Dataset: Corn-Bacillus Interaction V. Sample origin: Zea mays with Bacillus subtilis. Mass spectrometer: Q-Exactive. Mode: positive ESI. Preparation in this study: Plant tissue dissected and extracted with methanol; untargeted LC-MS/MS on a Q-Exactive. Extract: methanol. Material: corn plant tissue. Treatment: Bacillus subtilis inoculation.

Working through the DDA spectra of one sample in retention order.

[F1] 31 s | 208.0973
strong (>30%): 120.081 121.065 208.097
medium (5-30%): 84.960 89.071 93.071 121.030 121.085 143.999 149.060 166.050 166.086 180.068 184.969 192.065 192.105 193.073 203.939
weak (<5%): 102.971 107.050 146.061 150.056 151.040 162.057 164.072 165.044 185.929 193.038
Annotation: The ion is C11H14NO3+.
Peaks:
  208.097: C11H14NO3+ (precursor)
  193.073: C10H11NO3+•
  192.065: C10H10NO3+ (CH4 lost)
  166.086: C9H12NO2+ (C2H2O lost)
  166.050: C8H8NO3+ (C3H6 lost)
  149.060: C9H9O2+ (C2H5NO lost)
  121.065: C8H9O+ (C3H5NO2 lost)
  120.081: C8H10N+ (C3H4O3 lost)
  93.071: C7H9+

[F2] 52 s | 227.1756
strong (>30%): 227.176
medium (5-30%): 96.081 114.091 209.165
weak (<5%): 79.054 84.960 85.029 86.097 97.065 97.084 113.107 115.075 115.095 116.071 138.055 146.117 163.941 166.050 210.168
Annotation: The ion is C12H23N2O2+.
Peaks:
  227.176: C12H23N2O2+ (precursor)
  209.165: C12H21N2O+ (H2O lost)
  146.117: C7H16NO2+ (C5H7N lost)
  115.075: C6H11O2+
  114.091: C6H12NO+
  113.107: C6H13N2+
  96.081: C6H10N+
  79.054: C6H7+

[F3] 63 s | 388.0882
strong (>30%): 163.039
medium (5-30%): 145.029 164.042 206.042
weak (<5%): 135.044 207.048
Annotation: The ion is C15H18NO11+.
Peaks:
  163.039: C9H7O3+
  145.029: C9H5O2+

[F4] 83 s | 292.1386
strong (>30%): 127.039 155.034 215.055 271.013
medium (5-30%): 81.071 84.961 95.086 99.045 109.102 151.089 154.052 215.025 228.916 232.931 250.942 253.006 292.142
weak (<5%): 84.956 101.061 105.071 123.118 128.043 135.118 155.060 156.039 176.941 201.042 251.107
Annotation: Ion C12H22NO7+, likely [M+NH4]+ of C12H18O7; structure open.
Peaks:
  292.142: C12H22NO7+ (precursor)
  215.055: C9H11O6+ (C3H11NO lost)
  155.034: C7H7O4+
  127.039: C6H7O3+
  95.086: C7H11+
  81.071: C6H9+

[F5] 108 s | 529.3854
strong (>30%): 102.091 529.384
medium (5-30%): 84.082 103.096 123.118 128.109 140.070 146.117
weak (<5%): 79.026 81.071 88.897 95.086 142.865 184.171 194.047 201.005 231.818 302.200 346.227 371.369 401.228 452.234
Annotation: Ion C28H53N2O7+, likely [M+H]+ of C28H52N2O7; structure open.
Peaks:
  529.384: C28H53N2O7+ (precursor)
  146.117: C7H16NO2+
  140.070: C7H10NO2+
  102.091: C5H12NO+
  84.082: C5H10N+

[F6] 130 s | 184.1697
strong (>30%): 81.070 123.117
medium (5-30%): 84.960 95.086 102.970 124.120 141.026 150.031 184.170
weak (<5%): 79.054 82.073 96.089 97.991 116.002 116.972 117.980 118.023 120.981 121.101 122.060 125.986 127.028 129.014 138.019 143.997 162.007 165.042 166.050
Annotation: The ion is C11H22NO+.
Peaks:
  184.170: C11H22NO+ (precursor)
  123.117: C9H15+ (C2H7NO lost)
  95.086: C7H11+ (C4H11NO lost)
  81.070: C6H9+

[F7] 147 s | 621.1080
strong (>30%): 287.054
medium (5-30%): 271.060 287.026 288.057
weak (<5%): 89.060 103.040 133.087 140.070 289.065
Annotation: Ion C27H25O17+, likely [M]+ of C27H25O17; structure open.
Peaks:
  287.054: C15H11O6+
  287.026: C7H11O12+
  271.060: C15H11O5+
Ranked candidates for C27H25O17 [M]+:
  Cyanidin 3-(3'',6''-dimalonylglucoside), O=C(O)CC(=O)OCC1OC(Oc2cc3c(O)cc(O)cc3[o+]c2-c2ccc(O)c(O)c2)C(O)C(OC(=O)CC(=O)O)C1O 0.09
  O=C(O)CC(=O)OC1OC(CO)C(Oc2cc3c(O)cc(O)cc3[o+]c2-c2ccc(O)c(O)c2)C(O)C1OC(=O)CC(=O)O 0.07
  none of these 0.84

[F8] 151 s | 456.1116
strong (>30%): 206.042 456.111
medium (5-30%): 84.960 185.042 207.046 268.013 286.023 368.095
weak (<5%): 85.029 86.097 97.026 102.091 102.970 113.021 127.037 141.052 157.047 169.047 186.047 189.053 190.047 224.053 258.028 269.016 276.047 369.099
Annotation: The ion is C17H23NNaO12+. Another ion of the same compound would help confirm this.
Peaks:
  456.111: C17H23NNaO12+ (precursor)
  368.095: C14H19NNaO9+ (C3H4O3 lost)
  206.042: C8H9NNaO4+
  185.042: C6H10NaO5+
  102.091: C5H12NO+

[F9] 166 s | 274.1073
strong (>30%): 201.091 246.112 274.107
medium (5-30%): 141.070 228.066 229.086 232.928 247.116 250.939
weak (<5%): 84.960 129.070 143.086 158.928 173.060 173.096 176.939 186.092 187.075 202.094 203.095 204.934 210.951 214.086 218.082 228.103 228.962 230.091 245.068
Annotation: Ion C15H16NO4+, likely [M+H]+ of C15H15NO4; structure open.
Peaks:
  274.107: C15H16NO4+ (precursor)
  246.112: C14H16NO3+ (CO lost)
  229.086: C14H13O3+ (CH3NO lost)
  228.103: C14H14NO2+ (CH2O2 lost)
  228.066: C13H10NO3+ (C2H6O lost)
  218.082: C12H12NO3+ (C3H4O lost)
  201.091: C13H13O2+ (C2H3NO2 lost)
  173.096: C12H13O+
  141.070: C11H9+

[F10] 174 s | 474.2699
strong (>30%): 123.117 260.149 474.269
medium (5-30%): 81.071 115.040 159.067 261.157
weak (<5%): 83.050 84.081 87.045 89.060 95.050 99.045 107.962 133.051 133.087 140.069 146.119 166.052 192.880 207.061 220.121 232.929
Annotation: Ion C23H40NO9+, likely [M+H]+ of C23H39NO9; structure open.
Peaks:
  474.269: C23H40NO9+ (precursor)
  260.149: C12H22NO5+
  123.117: C9H15+
  115.040: C5H7O3+
  84.081: C5H10N+
  81.071: C6H9+
Ranked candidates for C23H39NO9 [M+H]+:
  COC(=O)CCC(=O)OCCOCCN1C(C)(C)CC(OC(=O)CCC(=O)OC)CC1(C)C (in silico) 0.22
  none of these 0.78

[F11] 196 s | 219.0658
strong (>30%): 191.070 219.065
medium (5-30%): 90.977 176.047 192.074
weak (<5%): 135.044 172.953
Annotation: Ion C12H11O4+, likely [M+H]+ of C12H10O4; structure open.
Peaks:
  219.065: C12H11O4+ (precursor)
  191.070: C11H11O3+ (CO lost)
  176.047: C10H8O3+•
Ranked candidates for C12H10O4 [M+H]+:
  4-hydroxy-7-methoxy-3-methylnaphthalene-1,2-dione, COc1ccc2c(c1)C(=O)C(=O)C(C)=C2O 0.09
  5-hydroxy-2-methoxy-7-methylnaphthalene-1,4-dione, COC1=CC(=O)c2c(O)cc(C)cc2C1=O 0.05
  8-Hydroxy-2-methoxy-6-methyl-1,4-naphthoquinone, COC1=CC(=O)c2cc(C)cc(O)c2C1=O 0.04
  none of these 0.82

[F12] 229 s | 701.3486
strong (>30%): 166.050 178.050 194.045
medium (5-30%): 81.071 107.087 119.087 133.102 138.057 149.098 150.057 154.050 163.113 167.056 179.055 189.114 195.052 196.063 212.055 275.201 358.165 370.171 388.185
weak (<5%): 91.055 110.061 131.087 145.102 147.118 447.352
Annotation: Formula only (level 4): C41H47F3N4OS, [M+H]+.
Peaks:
  358.165: C21H25FNOS+
  275.201: C16H25N3O+•
  212.055: C10H7F3N2+•
  194.045: C7H10F2NOS+
  178.050: C7H10F2NS+
  166.050: C6H10F2NS+
  154.050: C5H10F2NS+
  119.087: C6H12FO+
  107.087: C5H12FO+
  81.071: C6H9+

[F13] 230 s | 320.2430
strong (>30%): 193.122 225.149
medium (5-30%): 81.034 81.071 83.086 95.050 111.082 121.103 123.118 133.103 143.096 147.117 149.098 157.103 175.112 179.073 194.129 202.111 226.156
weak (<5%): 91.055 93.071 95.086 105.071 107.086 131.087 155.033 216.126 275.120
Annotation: Unknown.

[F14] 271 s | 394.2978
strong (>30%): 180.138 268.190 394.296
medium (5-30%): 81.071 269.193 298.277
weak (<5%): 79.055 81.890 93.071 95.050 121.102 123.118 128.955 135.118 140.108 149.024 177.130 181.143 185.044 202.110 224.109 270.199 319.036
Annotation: Not annotated.

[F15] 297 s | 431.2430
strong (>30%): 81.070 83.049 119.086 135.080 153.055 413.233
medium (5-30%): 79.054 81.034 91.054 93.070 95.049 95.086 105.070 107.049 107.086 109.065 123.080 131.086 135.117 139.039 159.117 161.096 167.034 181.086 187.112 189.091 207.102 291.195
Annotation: The ion is C25H35O6+.
Peaks:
  413.233: C25H33O5+ (H2O lost)
  291.195: C18H27O3+
  207.102: C12H15O3+
  189.091: C12H13O2+
  187.112: C13H15O+
  181.086: C10H13O3+
  167.034: C8H7O4+
  161.096: C11H13O+
  159.117: C12H15+
  153.055: C8H9O3+
  139.039: C7H7O3+
  135.117: C10H15+
  135.080: C9H11O+
  131.086: C10H11+
  123.080: C8H11O+
  119.086: C9H11+
  109.065: C7H9O+
  107.086: C8H11+
  107.049: C7H7O+
  105.070: C8H9+
  95.086: C7H11+
  95.049: C6H7O+
  93.070: C7H9+
  91.054: C7H7+
  83.049: C5H7O+
  81.070: C6H9+
  81.034: C5H5O+
  79.054: C6H7+

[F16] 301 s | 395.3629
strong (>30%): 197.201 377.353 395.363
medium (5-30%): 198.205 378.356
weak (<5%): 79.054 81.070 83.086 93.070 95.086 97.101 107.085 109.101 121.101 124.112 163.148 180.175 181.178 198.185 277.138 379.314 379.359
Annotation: Best ion formula, uncertain: C24H47N2O2+.
Peaks:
  395.363: C24H47N2O2+ (precursor)
  377.353: C24H45N2O+ (H2O lost)
  198.185: C12H24NO+
  197.201: C12H25N2+
  180.175: C12H22N+

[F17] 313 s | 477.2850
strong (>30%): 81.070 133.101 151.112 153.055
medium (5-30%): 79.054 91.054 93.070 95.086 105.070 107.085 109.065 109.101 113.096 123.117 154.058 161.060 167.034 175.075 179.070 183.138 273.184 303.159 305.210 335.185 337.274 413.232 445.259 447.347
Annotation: The ion is C27H41O7+.
Peaks:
  445.259: C26H37O6+ (CH4O lost)
  413.232: C25H33O5+ (C2H8O2 lost)
  337.274: C21H37O3+
  335.185: C19H27O5+
  305.210: C19H29O3+
  303.159: C18H23O4+
  273.184: C18H25O2+
  183.138: C11H19O2+
  179.070: C10H11O3+
  175.075: C11H11O2+
  167.034: C8H7O4+
  161.060: C10H9O2+
  153.055: C8H9O3+
  151.112: C10H15O+
  133.101: C10H13+
  123.117: C9H15+
  113.096: C7H13O+
  109.101: C8H13+
  109.065: C7H9O+
  107.085: C8H11+
  105.070: C8H9+
  95.086: C7H11+
  93.070: C7H9+
  91.054: C7H7+
  81.070: C6H9+
  79.054: C6H7+

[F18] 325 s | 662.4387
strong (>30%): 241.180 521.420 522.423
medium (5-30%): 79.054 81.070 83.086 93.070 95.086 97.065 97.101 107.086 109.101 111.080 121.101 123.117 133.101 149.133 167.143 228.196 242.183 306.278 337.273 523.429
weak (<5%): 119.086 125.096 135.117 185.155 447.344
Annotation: The ion is C34H65NO9P+.
Peaks:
  521.420: C32H57O5+
  337.273: C21H37O3+
  306.278: C20H36NO+
  241.180: C14H25O3+
  228.196: C13H26NO2+
  185.155: C11H21O2+
  167.143: C11H19O+
  149.133: C11H17+
  135.117: C10H15+
  133.101: C10H13+
  125.096: C8H13O+
  123.117: C9H15+
  121.101: C9H13+
  119.086: C9H11+
  111.080: C7H11O+
  109.101: C8H13+
  107.086: C8H11+
  97.101: C7H13+
  97.065: C6H9O+
  95.086: C7H11+
  93.070: C7H9+
  83.086: C6H11+
  81.070: C6H9+
  79.054: C6H7+

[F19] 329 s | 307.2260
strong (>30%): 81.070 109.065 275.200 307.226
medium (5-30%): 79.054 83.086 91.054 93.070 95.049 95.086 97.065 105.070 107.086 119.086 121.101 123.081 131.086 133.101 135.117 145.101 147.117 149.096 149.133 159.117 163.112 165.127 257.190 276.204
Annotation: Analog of 8-[3-oxo-2-[(E)-pent-2-enyl]cyclopenten-1-yl]octanoic acid (CCC=CCC1=C(CCCCCCCC(=O)O)CCC1=O); mass difference +14.0157, +CH2. That gives C19H30O3 ([M+H]+). Probably one more CH2 (methylated form or homolog); the site is not known. The formula is firmer than the structure.
Peaks:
  307.226: C19H31O3+ (precursor)
  275.200: C18H27O2+ (CH4O lost)
  257.190: C18H25O+ (CH6O2 lost)
  163.112: C11H15O+
  159.117: C12H15+
  149.133: C11H17+
  149.096: C10H13O+
  147.117: C11H15+
  145.101: C11H13+
  135.117: C10H15+
  133.101: C10H13+
  131.086: C10H11+
  123.081: C8H11O+
  121.101: C9H13+
  119.086: C9H11+
  109.065: C7H9O+
  107.086: C8H11+
  105.070: C8H9+
  97.065: C6H9O+
  95.086: C7H11+
  95.049: C6H7O+
  93.070: C7H9+
  91.054: C7H7+
  81.070: C6H9+
  79.054: C6H7+

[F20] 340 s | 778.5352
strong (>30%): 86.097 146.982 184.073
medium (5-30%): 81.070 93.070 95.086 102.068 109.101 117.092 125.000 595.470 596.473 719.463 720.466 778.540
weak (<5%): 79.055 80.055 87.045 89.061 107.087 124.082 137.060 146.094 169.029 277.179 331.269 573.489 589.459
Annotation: The ion is C42H78NNaO8P+.
Peaks:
  778.540: C42H78NNaO8P+ (precursor)
  719.463: C39H69NaO8P+ (C3H9N lost)
  573.489: C37H65O4+
  277.179: C17H25O3+
  146.982: C2H5NaO4P+
  146.094: C8H13NNa+
  137.060: C8H9O2+
  109.101: C8H13+
  95.086: C7H11+
  93.070: C7H9+
  86.097: C5H12N+
  81.070: C6H9+

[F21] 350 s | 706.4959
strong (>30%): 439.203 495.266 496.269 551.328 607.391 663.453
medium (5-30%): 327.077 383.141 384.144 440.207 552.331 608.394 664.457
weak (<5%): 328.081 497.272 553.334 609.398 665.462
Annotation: No annotation.

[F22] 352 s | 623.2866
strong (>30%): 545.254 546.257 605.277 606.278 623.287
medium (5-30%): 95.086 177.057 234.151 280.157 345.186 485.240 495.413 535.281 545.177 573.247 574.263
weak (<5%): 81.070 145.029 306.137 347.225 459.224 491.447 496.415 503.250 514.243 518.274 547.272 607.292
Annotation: The ion is C36H39N4O6+.
Peaks:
  623.287: C36H39N4O6+ (precursor)
  605.277: C36H37N4O5+ (H2O lost)
  573.247: C35H33N4O4+ (CH6O2 lost)
  545.254: C34H33N4O3+ (C2H6O3 lost)
  485.240: C25H33N4O6+
  345.186: C24H25O2+
  177.057: C13H7N+•
  95.086: C7H11+

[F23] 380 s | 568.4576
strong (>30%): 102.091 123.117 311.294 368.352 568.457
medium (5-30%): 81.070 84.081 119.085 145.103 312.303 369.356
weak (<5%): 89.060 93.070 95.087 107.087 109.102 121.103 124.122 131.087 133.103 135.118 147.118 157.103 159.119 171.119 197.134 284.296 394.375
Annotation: Ion C33H62NO6+, likely [M+H]+ of C33H61NO6; structure open.
Peaks:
  568.457: C33H62NO6+ (precursor)
  368.352: C23H46NO2+
  311.294: C20H39O2+
  123.117: C9H15+
  119.085: C9H11+
  102.091: C5H12NO+
  95.087: C7H11+
  84.081: C5H10N+
  81.070: C6H9+
Ranked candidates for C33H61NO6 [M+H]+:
  CCCCCCCCCCCCCCCCCC(=O)OCCN1C(C)(C)CC(OC(=O)CCC(=O)O)CC1(C)C (in silico) 0.22
  none of these 0.78

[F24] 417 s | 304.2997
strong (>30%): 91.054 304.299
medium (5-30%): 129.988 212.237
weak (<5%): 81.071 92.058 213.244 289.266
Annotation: The ion is C21H38N+.
Peaks:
  304.299: C21H38N+ (precursor)
  212.237: C14H30N+ (C7H8 lost)
  91.054: C7H7+
